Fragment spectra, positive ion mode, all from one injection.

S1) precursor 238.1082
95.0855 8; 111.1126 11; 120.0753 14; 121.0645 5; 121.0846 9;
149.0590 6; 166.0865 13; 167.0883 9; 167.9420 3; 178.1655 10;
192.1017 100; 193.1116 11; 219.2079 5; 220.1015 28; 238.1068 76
C12H16NO4+; most likely C12H15NO4 as [M+H]+. No structure assigned. Confidence 0.95. It comes off at 2.8 min.
Possible structures for C12H15NO4 [M+H]+ (probability): N-lactoyl-phenylalanine, CC(O)C(=O)NC(Cc1ccccc1)C(=O)O (13%) | other (87%)
Peak formulas, by exact mass: 95.0855 C7H11+ | 121.0645 C8H9O+ | 149.0590 C9H9O2+ (loss of C3H7NO2) | 166.0865 C9H12NO2+ (loss of C3H4O2) | 192.1017 C11H14NO2+ (loss of CH2O2) | 238.1068 C12H16NO4+ precursor

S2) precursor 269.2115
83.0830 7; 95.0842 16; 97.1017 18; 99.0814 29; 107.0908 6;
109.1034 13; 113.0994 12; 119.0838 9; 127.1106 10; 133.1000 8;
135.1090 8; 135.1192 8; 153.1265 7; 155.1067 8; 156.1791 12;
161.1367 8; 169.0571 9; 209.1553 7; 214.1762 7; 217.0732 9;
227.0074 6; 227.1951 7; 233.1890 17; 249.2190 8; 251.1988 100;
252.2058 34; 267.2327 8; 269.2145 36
The ion is C16H29O3+. Confidence 0.93. It comes off at 5.7 min.
Peak formulas, by exact mass: 95.0842 C7H11+ | 97.1017 C7H13+ | 99.0814 C6H11O+ | 127.1106 C8H15O+ | 133.1000 C10H13+ | 153.1265 C10H17O+ | 155.1067 C9H15O2+ | 233.1890 C16H25O+ (loss of 2 H2O) | 251.1988 C16H27O2+ (loss of H2O)

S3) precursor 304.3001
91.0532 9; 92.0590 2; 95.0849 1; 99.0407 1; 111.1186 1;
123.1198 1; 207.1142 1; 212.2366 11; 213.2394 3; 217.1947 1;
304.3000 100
Benzododecinium, CCCCCCCCCCCC[N+](C)(C)Cc1ccccc1 or a close isomer (C21H38N, [M]+). Confidence 0.95. It comes off at 5.9 min.
Possible structures for C21H38N [M]+ (probability): Benzododecinium, CCCCCCCCCCCC[N+](C)(C)Cc1ccccc1 (95%) | other (5%)
Peak formulas, by exact mass: 91.0532 C7H7+ | 95.0849 C7H11+ | 212.2366 C14H30N+ (loss of C7H8) | 217.1947 C16H25+ (loss of C5H13N) | 304.3000 C21H38N+ precursor

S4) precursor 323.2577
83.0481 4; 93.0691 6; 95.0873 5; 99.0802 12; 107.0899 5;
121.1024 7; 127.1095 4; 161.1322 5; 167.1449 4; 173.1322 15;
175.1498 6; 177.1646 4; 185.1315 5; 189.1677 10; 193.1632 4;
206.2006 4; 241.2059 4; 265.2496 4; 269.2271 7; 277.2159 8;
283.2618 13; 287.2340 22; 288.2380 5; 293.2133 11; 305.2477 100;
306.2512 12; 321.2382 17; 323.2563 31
The ion is C20H35O3+. Confidence 0.99. It comes off at 6.6 min.
Peak formulas, by exact mass: 93.0691 C7H9+ | 99.0802 C6H11O+ | 161.1322 C12H17+ | 173.1322 C13H17+ | 269.2271 C20H29+ (loss of 3 H2O) | 277.2159 C18H29O2+ (loss of C2H6O) | 305.2477 C20H33O2+ (loss of H2O) | 323.2563 C20H35O3+ precursor

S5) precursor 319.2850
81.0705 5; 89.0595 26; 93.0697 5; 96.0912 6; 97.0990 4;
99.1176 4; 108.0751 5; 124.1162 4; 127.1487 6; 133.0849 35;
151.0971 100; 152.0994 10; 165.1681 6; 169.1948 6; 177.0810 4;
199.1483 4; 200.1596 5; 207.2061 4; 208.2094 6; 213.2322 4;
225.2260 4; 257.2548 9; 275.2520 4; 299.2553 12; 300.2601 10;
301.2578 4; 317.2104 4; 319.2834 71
C18H39O4+; most likely C18H38O4 as [M+H]+. No structure assigned. Confidence 0.94. It comes off at 6.7 min.
Possible structures for C18H38O4 [M+H]+ (probability): Triethylene Glycol Monododecyl Ether, CCCCCCCCCCCCOCCOCCOCCO (30%) | other (70%)
Peak formulas, by exact mass: 81.0705 C6H9+ | 93.0697 C7H9+ | 99.1176 C7H15+ | 127.1487 C9H19+ | 151.0971 C6H15O4+ | 169.1948 C12H25+ | 319.2834 C18H39O4+ precursor

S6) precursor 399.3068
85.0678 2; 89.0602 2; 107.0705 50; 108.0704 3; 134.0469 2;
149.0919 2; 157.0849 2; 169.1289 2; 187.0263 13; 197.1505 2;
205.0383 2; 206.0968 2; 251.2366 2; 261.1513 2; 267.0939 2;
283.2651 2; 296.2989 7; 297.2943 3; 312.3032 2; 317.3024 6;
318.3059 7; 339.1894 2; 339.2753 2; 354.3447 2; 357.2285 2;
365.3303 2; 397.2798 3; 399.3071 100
C21H44NaO5+; most likely C21H44O5 as [M+Na]+. No structure assigned. This ion alone may not settle the call. Confidence 0.90. It comes off at 7.1 min.
Peak formulas, by exact mass: 107.0705 C4H11O3+ | 317.3024 C19H41O3+ (loss of C2H3NaO2) | 399.3071 C21H44NaO5+ precursor

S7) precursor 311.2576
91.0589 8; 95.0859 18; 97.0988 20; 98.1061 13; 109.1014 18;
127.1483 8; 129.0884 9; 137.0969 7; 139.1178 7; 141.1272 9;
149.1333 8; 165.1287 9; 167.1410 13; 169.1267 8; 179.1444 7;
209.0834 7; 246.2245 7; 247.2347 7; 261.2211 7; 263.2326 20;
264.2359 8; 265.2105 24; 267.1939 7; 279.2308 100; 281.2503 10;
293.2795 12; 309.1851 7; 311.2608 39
The ion is C19H35O3+. Confidence 0.97. It comes off at 7.3 min.
Possible structures for C19H34O3 [M+H]+ (probability): 3-oxo-2-pentylcyclopentane-1-octanoic acid methyl ester, CCCCCC1C(=O)CCC1CCCCCCCC(=O)OC (7%) | other (93%)
Peak formulas, by exact mass: 95.0859 C7H11+ | 109.1014 C8H13+ | 127.1483 C9H19+ | 137.0969 C9H13O+ | 141.1272 C9H17O+ | 149.1333 C11H17+ | 261.2211 C18H29O+ (loss of CH6O2) | 267.1939 C16H27O3+ (loss of C3H8) | 279.2308 C18H31O2+ (loss of CH4O) | 311.2608 C19H35O3+ precursor

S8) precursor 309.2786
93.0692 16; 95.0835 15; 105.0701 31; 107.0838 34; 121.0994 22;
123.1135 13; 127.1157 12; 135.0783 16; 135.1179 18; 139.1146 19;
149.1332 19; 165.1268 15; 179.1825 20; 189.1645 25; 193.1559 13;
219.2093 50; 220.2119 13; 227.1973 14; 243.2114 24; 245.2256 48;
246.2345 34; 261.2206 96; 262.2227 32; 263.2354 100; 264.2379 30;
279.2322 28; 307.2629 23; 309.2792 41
C20H37O2+; most likely C20H36O2 as [M+H]+. No structure assigned. Confidence 0.94. It comes off at 7.3 min.
Peak formulas, by exact mass: 93.0692 C7H9+ | 105.0701 C8H9+ | 135.1179 C10H15+ | 149.1332 C11H17+ | 165.1268 C11H17O+ | 219.2093 C16H27+ (loss of C4H10O2) | 243.2114 C18H27+ (loss of C2H10O2) | 245.2256 C18H29+ (loss of C2H8O2) | 261.2206 C18H29O+ (loss of C2H8O) | 263.2354 C18H31O+ (loss of C2H6O) | 279.2322 C18H31O2+ (loss of C2H6) | 309.2792 C20H37O2+ precursor

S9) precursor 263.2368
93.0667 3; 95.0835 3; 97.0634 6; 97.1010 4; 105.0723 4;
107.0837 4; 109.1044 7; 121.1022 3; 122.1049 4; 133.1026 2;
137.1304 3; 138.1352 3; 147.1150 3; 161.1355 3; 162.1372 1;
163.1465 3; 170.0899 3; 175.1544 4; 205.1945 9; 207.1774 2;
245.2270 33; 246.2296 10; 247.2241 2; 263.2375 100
The ion is C18H31O+. Confidence 0.99. It comes off at 7.5 min.
Peak formulas, by exact mass: 97.0634 C6H9O+ | 97.1010 C7H13+ | 121.1022 C9H13+ | 205.1945 C15H25+ (loss of C3H6O) | 245.2270 C18H29+ (loss of H2O) | 263.2375 C18H31O+ precursor

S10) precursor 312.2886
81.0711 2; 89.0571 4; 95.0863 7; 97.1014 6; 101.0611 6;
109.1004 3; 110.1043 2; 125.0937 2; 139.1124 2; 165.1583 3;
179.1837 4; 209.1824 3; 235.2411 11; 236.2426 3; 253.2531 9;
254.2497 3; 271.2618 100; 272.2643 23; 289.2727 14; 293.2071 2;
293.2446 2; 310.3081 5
The ion is C19H38NO2+. Confidence 0.97. It comes off at 7.9 min.
Peak formulas, by exact mass: 95.0863 C7H11+ | 97.1014 C7H13+ | 235.2411 C17H31+ (loss of C2H7NO2) | 253.2531 C17H33O+ (loss of C2H5NO) | 271.2618 C17H35O2+ (loss of C2H3N)

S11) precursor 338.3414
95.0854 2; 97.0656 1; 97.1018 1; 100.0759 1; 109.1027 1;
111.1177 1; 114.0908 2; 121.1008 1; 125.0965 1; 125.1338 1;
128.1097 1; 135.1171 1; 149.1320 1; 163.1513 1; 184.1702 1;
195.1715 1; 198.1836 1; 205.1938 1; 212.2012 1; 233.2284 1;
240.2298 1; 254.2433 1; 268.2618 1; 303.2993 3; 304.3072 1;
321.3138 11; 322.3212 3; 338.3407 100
Lipid FA 22:1 amide (C22H43NO, [M+H]+); chains and positions are not fixed. Confidence 0.94. It comes off at 8.4 min.
Peak formulas, by exact mass: 95.0854 C7H11+ | 97.0656 C6H9O+ | 97.1018 C7H13+ | 100.0759 C5H10NO+ | 111.1177 C8H15+ | 114.0908 C6H12NO+ | 121.1008 C9H13+ | 125.0965 C8H13O+ | 135.1171 C10H15+ | 149.1320 C11H17+ | 184.1702 C11H22NO+ | 198.1836 C12H24NO+ | 212.2012 C13H26NO+ | 268.2618 C17H34NO+ (loss of C5H10) | 321.3138 C22H41O+ (loss of NH3) | 338.3407 C22H44NO+ precursor

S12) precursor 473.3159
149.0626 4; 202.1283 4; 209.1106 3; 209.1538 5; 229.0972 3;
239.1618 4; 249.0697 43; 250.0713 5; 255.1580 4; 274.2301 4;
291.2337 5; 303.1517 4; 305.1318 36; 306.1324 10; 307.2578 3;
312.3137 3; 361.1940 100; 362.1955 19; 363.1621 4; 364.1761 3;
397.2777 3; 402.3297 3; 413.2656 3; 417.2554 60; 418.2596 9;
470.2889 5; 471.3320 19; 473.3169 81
C29H46O3P+; most likely C29H45O3P as [M+H]+. No structure assigned. Class: Benzene and substituted derivatives. Confidence 0.90. It comes off at 8.5 min.
Possible structures for C29H45O3P [M+H]+ (probability): CC(C)(C)c1ccc(OP(C)(=O)Oc2ccc(C(C)(C)C)cc2C(C)(C)C)c(C(C)(C)C)c1 (25%) | bis(2,4-ditert-butylphenyl) methyl phosphite, COP(Oc1ccc(C(C)(C)C)cc1C(C)(C)C)Oc1ccc(C(C)(C)C)cc1C(C)(C)C (14%) | Cc1cc(C(C)(C)C)c(OP(O)Oc2ccc(C(C)(C)C)cc2C(C)(C)C)c(C(C)(C)C)c1 (11%) | other (50%)
Peak formulas, by exact mass: 305.1318 C17H22O3P+ | 361.1940 C21H30O3P+ | 417.2554 C25H38O3P+ (loss of C4H8) | 473.3169 C29H46O3P+ precursor

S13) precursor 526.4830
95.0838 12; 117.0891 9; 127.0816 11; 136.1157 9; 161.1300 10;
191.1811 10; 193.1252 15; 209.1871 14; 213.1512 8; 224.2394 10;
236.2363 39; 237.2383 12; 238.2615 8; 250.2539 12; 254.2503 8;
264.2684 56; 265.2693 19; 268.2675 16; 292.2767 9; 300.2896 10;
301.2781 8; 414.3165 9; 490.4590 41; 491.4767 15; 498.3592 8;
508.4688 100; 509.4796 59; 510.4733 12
The ion is C32H64NO4+. Confidence 0.93. It comes off at 9.0 min.
Peak formulas, by exact mass: 236.2363 C16H30N+ | 250.2539 C17H32N+ | 264.2684 C18H34N+ | 300.2896 C18H38NO2+ | 490.4590 C32H60NO2+ (loss of 2 H2O) | 508.4688 C32H62NO3+ (loss of H2O)

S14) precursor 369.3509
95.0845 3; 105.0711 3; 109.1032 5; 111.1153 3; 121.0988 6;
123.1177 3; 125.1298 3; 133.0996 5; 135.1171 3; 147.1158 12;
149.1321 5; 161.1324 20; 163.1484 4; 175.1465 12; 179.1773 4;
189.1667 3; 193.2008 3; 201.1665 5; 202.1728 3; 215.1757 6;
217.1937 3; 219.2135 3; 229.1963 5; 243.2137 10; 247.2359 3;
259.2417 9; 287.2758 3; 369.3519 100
The ion is C27H45+. Confidence 1.00. It comes off at 9.6 min.
Peak formulas, by exact mass: 95.0845 C7H11+ | 123.1177 C9H15+ | 133.0996 C10H13+ | 135.1171 C10H15+ | 147.1158 C11H15+ | 149.1321 C11H17+ | 161.1324 C12H17+ | 163.1484 C12H19+ | 175.1465 C13H19+ | 217.1937 C16H25+ | 229.1963 C17H25+ | 259.2417 C19H31+

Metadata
Organism: Homo sapiens
Instrument: maXis
Preparation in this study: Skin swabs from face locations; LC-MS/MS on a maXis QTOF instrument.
Time: day 14, 0 hours after use
Treatment: Colgate facial cleanser
Material: facial skin swab
Project: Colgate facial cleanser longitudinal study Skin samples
